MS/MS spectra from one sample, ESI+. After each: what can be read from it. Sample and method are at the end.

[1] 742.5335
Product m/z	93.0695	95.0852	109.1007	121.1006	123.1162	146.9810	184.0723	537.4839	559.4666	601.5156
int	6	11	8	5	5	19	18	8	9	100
annotation	C7H9+	C7H11+	C8H13+	C9H13+	C9H15+	-	C5H15NO4P+	C34H65O4+	-	C39H69O4+
Annotation: The ion is C41H77NO8P+. Confidence 1.00. Retention 52.1 min.

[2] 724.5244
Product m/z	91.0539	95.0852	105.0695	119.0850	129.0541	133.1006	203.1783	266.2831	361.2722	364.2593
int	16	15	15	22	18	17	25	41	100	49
annotation	C7H7+	C7H11+	C8H9+	C9H11+	C6H9O3+	C10H13+	C15H23+	C18H36N+	C23H37O3+	C18H39NO4P+
Annotation: The ion is C41H75NO7P+. Confidence 1.00. Retention 52.2 min.

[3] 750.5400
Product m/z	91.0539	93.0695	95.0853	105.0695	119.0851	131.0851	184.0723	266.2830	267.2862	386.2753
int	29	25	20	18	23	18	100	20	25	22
annotation	C7H7+	C7H9+	C7H11+	C8H9+	C9H11+	C10H11+	C5H15NO4P+	C18H36N+	-	-
Annotation: Ion formula probably C43H77NO7P+. Class: Glycerophospholipids. Confidence 0.76. Retention 52.3 min.

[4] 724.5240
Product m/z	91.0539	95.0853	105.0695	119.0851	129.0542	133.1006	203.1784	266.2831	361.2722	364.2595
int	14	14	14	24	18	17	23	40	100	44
annotation	C7H7+	C7H11+	C8H9+	C9H11+	C6H9O3+	C10H13+	C15H23+	C18H36N+	C23H37O3+	C18H39NO4P+
Annotation: The ion is C41H75NO7P+. Confidence 1.00. Retention 53.2 min.

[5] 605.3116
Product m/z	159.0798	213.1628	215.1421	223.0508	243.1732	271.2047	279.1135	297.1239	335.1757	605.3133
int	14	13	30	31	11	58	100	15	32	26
annotation	C11H11O+	C16H21+	C15H19O+	C11H12O3P+	C17H23O+	C19H27O+	C15H20O3P+	-	C19H28O3P+	C33H51O6P2+ (precursor)
Annotation: [M+H]+, C33H50O6P2, CC(C)(C)c1ccc(OP2OCC3(CO2)COP(Oc2ccc(C(C)(C)C)cc2C(C)(C)C)OC3)c(C(C)(C)C)c1, Bis (2,4-di-tert-butylphenyl) pentaerythritol diphosphite [level 2]. Retention 53.8 min.

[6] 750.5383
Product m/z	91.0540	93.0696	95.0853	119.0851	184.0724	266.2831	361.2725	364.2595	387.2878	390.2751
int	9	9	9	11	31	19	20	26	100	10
annotation	C7H7+	C7H9+	C7H11+	C9H11+	C5H15NO4P+	C18H36N+	C23H37O3+	C18H39NO4P+	C25H39O3+	C20H41NO4P+
Annotation: The ion is C43H77NO7P+. Confidence 1.00. Retention 54.3 min.

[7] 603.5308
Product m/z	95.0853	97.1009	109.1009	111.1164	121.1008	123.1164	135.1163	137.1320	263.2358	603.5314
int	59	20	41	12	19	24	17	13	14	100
annotation	C7H11+	C7H13+	C8H13+	C8H15+	C9H13+	C9H15+	C10H15+	C10H17+	C18H31O+	C39H71O4+ (precursor)
Annotation: Likely formula C39H72O5 ([M+H-H2O]+, ion C39H71O4+). Confidence 0.92. Retention 55.0 min.

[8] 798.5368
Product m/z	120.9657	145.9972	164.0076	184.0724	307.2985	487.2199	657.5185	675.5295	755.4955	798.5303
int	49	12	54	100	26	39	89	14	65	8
annotation	-	C2H6NNaO3P+	C2H8NNaO4P+	-	C21H39O+	C25H37NaO6P+	C43H70NaO3+	-	C43H73NaO7P+	C45H78NNaO7P+ (precursor)
Annotation: The ion is C45H78NNaO7P+. Confidence 0.92. Retention 55.5 min.

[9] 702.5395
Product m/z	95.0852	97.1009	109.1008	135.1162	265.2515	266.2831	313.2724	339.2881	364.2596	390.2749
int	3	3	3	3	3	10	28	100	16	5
annotation	-	-	-	-	-	C18H36N+	C19H37O3+	C21H39O3+	C18H39NO4P+	C20H41NO4P+
Annotation: Likely formula C39H76NO7P ([M+H]+, ion C39H77NO7P+). Confidence 0.97. Retention 55.6 min.

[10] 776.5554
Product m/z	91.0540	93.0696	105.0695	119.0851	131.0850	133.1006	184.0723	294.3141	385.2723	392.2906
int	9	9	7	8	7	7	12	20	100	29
annotation	C7H7+	C7H9+	C8H9+	C9H11+	C10H11+	C10H13+	C5H15NO4P+	C20H40N+	C25H37O3+	C20H43NO4P+
Annotation: The ion is C45H79NO7P+. Class: Glycerophospholipids. Confidence 1.00. Retention 55.9 min.

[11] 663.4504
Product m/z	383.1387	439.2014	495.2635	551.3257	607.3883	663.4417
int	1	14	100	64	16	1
annotation	C22H24O4P+	C26H32O4P+	C30H40O4P+	C34H48O4P+	C38H56O4P+	-
Annotation: Tris(2,4-di-tert-butylphenyl)phosphate, C42H63O4P, [M+H]+, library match (level 2). SMILES CC(C)(C)c1ccc(OP(=O)(Oc2ccc(C(C)(C)C)cc2C(C)(C)C)Oc2ccc(C(C)(C)C)cc2C(C)(C)C)c(C(C)(C)C)c1. Retention 55.9 min.

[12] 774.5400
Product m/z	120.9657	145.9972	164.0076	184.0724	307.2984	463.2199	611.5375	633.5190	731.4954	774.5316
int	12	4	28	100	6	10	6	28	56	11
annotation	-	-	-	C5H15NO4P+	C21H39O+	-	C41H71O3+	-	C43H72O7P+	C45H77NO7P+ (precursor)
Annotation: Precursor ion composition C45H77NO7P+; no structure assigned. Retention 56.1 min.

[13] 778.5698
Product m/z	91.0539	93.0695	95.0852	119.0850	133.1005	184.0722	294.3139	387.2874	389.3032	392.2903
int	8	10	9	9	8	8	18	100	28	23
annotation	C7H7+	C7H9+	C7H11+	C9H11+	C10H13+	C5H15NO4P+	C20H40N+	C25H39O3+	C25H41O3+	C20H43NO4P+
Annotation: The ion is C45H81NO7P+. Confidence 1.00. Retention 57.3 min.

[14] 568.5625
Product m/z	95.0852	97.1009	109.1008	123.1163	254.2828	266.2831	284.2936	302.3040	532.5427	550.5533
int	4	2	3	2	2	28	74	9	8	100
annotation	C7H11+	-	-	-	-	C18H36N+	C18H38NO+	C18H40NO2+	C36H70NO+	C36H72NO2+
Annotation: Likely formula C36H73NO3 ([M+H]+, ion C36H74NO3+). Confidence 1.00. Retention 57.4 min.

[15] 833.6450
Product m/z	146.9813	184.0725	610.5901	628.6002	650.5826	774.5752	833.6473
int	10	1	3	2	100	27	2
annotation	C2H5NaO4P+	-	-	-	-	C44H82NNaO6P+	C47H91N2NaO6P+ (precursor)
Annotation: Likely formula C47H91N2O6P ([M+Na]+, ion C47H91N2NaO6P+). Confidence 0.98. Retention 58.0 min.

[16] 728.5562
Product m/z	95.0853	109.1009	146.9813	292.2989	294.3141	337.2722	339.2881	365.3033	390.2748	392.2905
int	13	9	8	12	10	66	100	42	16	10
annotation	C7H11+	C8H13+	-	C20H38N+	C20H40N+	C21H37O3+	C21H39O3+	C23H41O3+	C20H41NO4P+	C20H43NO4P+
Annotation: Likely formula C41H78NO7P ([M+H]+, ion C41H79NO7P+). Confidence 0.99. Retention 58.2 min.

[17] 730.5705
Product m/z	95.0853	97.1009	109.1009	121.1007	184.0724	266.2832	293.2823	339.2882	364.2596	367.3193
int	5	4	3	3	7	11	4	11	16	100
annotation	C7H11+	C7H13+	-	-	C5H15NO4P+	C18H36N+	-	C21H39O3+	C18H39NO4P+	C23H43O3+
Annotation: The ion is C41H81NO7P+. Confidence 0.99. Retention 58.4 min.

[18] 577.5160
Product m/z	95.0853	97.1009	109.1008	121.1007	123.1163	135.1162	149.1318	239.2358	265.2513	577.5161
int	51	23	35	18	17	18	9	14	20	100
annotation	C7H11+	C7H13+	C8H13+	C9H13+	C9H15+	C10H15+	C11H17+	C16H31O+	C18H33O+	C37H69O4+ (precursor)
Annotation: The ion is C37H69O4+. Confidence 1.00. Retention 58.5 min.

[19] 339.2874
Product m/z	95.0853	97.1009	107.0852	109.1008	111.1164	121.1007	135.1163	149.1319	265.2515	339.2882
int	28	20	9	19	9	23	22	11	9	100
annotation	C7H11+	C7H13+	C8H11+	C8H13+	C8H15+	C9H13+	C10H15+	C11H17+	C18H33O+	C21H39O3+ (precursor)
Annotation: The ion is C21H39O3+. Confidence 1.00. Retention 58.6 min.

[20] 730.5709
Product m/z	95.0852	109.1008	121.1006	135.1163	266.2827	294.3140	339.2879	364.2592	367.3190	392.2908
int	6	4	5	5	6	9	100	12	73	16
annotation	C7H11+	C8H13+	C9H13+	C10H15+	C18H36N+	C20H40N+	C21H39O3+	C18H39NO4P+	C23H43O3+	C20H43NO4P+
Annotation: The ion is C41H81NO7P+. Class: Glycerophospholipids. Confidence 0.99. Retention 59.5 min.

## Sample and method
Source: Mus musculus
Acquired on: LTQ Orbitrap Velos
Study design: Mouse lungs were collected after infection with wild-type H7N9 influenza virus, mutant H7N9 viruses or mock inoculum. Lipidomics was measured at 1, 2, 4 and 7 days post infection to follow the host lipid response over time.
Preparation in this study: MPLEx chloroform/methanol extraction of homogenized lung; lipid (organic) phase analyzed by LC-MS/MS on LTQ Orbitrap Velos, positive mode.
Time: 7 days
Material: lung
Method: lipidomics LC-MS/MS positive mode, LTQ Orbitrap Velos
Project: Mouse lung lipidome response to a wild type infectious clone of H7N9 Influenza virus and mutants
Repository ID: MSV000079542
